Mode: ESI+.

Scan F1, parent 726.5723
mz=726.574; intensity=100; id=precursor / mz=311.293; intensity=99; id=C20H39O2+ / mz=171.138; intensity=68; id=C10H19O2+ / mz=227.201; intensity=48; id=C14H27O2+ / mz=312.302; intensity=29 / mz=89.059; intensity=16 / mz=681.508; intensity=13 / mz=723.438; intensity=12 / mz=133.081; intensity=8 / mz=228.203; intensity=8 / mz=172.143; intensity=7 / mz=724.436; intensity=7 / mz=177.114; intensity=7 / mz=682.513; intensity=6 / mz=367.289; intensity=4 / mz=255.231; intensity=4; id=C16H31O2+ / mz=659.473; intensity=4 / mz=722.474; intensity=3 / mz=309.281; intensity=3 / mz=313.301; intensity=3 / mz=143.103; intensity=3 / mz=187.142; intensity=3 / mz=443.385; intensity=3 / mz=109.102; intensity=3 / mz=229.205; intensity=3 / mz=111.116; intensity=3 / mz=199.167; intensity=3 / mz=261.185; intensity=3 / mz=337.320; intensity=3 / mz=549.423; intensity=3 / mz=163.145; intensity=2 / mz=355.321; intensity=2 / mz=105.070; intensity=2 / mz=119.081; intensity=2 / mz=117.053; intensity=2 / mz=175.135; intensity=2
What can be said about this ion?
C38H80NO11+; most likely C38H76O11 as [M+NH4]+. No structure assigned. Likely class: Fatty Acyls. RT = 376 s.
Chance of each structure for C38H76O11 [M+NH4]+: CCCCCCCCCCCCCCCCCC(=O)OCCOCCOCCOCCOCCOCCOCCOCCOCCOCC, p=0.49 | CCCCCCCCCCCCOCCOCCOCCOCCOCCOCCOCCOCCOCCOC(=O)CCCCCCC, p=0.10 | CCCCCCCCC=CCCCCCCCCOCCOCCOCCOCCOCCOCCOCCOCCOCCOCCO, p=0.09 | CCCCCCCCCCCC(=O)OCCOCCOCCOCCOCCOCCOCCOCCOCCOCCCCCCCC, p=0.03 | something else, p=0.29

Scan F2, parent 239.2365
mz=95.086; intensity=100; id=C7H11+ / mz=85.101; intensity=86; id=C6H13+ / mz=81.069; intensity=34 / mz=83.086; intensity=34; id=C6H11+ / mz=109.100; intensity=33; id=C8H13+ / mz=96.093; intensity=24 / mz=123.119; intensity=17 / mz=89.062; intensity=9 / mz=97.096; intensity=9 / mz=86.104; intensity=8 / mz=137.133; intensity=7; id=C10H17+ / mz=100.116; intensity=6 / mz=104.902; intensity=5 / mz=77.024; intensity=4 / mz=239.239; intensity=4; id=precursor
Annotation?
The ion is C16H31O+. Likely class: Fatty Acyls. RT = 392 s

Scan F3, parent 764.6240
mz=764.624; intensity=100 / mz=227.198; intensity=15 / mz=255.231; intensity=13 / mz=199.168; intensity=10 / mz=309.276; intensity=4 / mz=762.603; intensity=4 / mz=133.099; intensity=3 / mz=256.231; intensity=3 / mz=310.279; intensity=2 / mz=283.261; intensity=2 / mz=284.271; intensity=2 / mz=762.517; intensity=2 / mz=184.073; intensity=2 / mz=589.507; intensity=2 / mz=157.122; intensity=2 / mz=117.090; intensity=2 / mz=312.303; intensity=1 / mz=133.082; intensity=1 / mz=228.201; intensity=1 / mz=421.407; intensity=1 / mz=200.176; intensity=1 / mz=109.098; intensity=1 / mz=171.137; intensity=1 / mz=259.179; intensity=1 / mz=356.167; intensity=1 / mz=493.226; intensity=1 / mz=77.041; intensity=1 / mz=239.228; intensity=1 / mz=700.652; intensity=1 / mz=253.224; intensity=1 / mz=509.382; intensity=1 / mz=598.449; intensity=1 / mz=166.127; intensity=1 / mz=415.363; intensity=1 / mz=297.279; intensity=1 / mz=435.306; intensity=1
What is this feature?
Not annotated. RT = 483 s

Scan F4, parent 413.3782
mz=413.378; intensity=100 / mz=109.065; intensity=25; id=C7H9O+ / mz=97.064; intensity=21; id=C6H9O+ / mz=123.081; intensity=5; id=C8H11O+ / mz=135.115; intensity=5 / mz=81.071; intensity=4 / mz=395.361; intensity=4 / mz=131.085; intensity=4; id=C10H11+ / mz=123.119; intensity=4 / mz=149.133; intensity=3; id=C11H17+ / mz=241.206; intensity=3 / mz=161.133; intensity=3; id=C12H17+ / mz=85.103; intensity=2 / mz=110.067; intensity=2 / mz=145.104; intensity=2 / mz=177.160; intensity=2 / mz=111.079; intensity=2; id=C7H11O+ / mz=241.178; intensity=2 / mz=411.375; intensity=2 / mz=245.190; intensity=2; id=C17H25O+ / mz=121.100; intensity=2; id=C9H13+ / mz=83.049; intensity=2; id=C5H7O+ / mz=163.114; intensity=2 / mz=144.093; intensity=2 / mz=165.166; intensity=2 / mz=109.101; intensity=2; id=C8H13+ / mz=95.092; intensity=2 / mz=173.098; intensity=2 / mz=178.008; intensity=2 / mz=243.208; intensity=2 / mz=330.299; intensity=2 / mz=137.093; intensity=1 / mz=143.083; intensity=1 / mz=177.126; intensity=1 / mz=329.306; intensity=1 / mz=147.114; intensity=1
What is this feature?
The ion is C29H49O+. Likely class: Steroids and steroid derivatives. RT = 553 s.
Chance of each structure for C29H48O [M+H]+: CC(C)CCCC(C)C1CCC2C3C(CCC12C)C1(C)CCC(=O)C=C1CC3(C)C, p=0.09 | CCC1CC2=CC(=O)CCC2(C)C2CCC3(C)C(C(C)CCCC(C)C)CCC3C12, p=0.08 | CC(C)C(C)CCC(C)C1CCC2C3C(C)CC4=CC(=O)CCC4(C)C3CCC12C, p=0.05 | something else, p=0.78

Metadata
Organism: Homo sapiens
Mass spectrometer: maXis
Material: feces (swab extract)
Extract: 90% ethanol
Title: AMG 500 09202016
